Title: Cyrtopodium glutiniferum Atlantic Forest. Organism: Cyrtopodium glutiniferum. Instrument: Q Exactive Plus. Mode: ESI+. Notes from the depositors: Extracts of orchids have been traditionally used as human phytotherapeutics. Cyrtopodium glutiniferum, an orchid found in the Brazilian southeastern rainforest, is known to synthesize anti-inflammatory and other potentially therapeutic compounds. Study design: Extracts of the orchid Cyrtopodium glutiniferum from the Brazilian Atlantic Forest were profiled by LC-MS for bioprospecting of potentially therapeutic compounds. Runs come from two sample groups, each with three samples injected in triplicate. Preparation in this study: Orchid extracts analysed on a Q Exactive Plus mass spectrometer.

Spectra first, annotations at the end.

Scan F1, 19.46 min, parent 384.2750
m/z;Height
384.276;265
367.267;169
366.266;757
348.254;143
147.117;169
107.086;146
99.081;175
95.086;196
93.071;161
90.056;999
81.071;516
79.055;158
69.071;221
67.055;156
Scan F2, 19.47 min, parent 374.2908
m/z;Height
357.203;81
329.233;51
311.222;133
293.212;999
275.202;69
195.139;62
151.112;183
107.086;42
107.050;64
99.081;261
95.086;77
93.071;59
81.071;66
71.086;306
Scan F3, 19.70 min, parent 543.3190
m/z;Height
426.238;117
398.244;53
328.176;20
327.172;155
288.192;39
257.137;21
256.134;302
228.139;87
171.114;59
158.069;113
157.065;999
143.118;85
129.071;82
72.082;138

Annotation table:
F1 (384.2750): The ion is C21H38NO5+. Likely class: Carboxylic acids and derivatives.
Annotated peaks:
384.276: C21H38NO5+ precursor
366.266: C21H36NO4+
147.117: C11H15+
107.086: C8H11+
99.081: C6H11O+
95.086: C7H11+
93.071: C7H9+
90.056: C3H8NO2+
81.071: C6H9+
79.055: C6H7+
69.071: C5H9+
67.055: C5H7+
F2 (374.2908): Ion C20H40NO5+, likely [M+NH4]+ of C20H36O5; structure open.
Annotated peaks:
293.212: C18H29O3+
275.202: C18H27O2+
195.139: C12H19O2+
151.112: C10H15O+
107.086: C8H11+
107.050: C7H7O+
99.081: C6H11O+
95.086: C7H11+
93.071: C7H9+
81.071: C6H9+
71.086: C5H11+
F3 (543.3190): Ion C29H43N4O6+, likely [M+H]+ of C29H42N4O6; structure open.
Candidates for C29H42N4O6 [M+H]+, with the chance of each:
Arthroamide, CC1NC(=O)C(C(C)C)NC(=O)CC(C=Cc2ccccc2)OC(=O)C(C(C)C)NC(=O)C(C(C)C)NC1=O: 0.18
CC(NC(=O)C(NC(=O)C=CC=Cc1ccccc1)C(C)C)C(=O)NC(C(=O)NC(C(=O)O)C(C)C)C(C)C (in silico): 0.08
something else: 0.74
Annotated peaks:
327.172: C19H23N2O3+
256.134: C16H18NO2+
228.139: C15H18NO+
171.114: C8H15N2O2+
157.065: C11H9O+
143.118: C7H15N2O+
129.071: C10H9+
72.082: C4H10N+
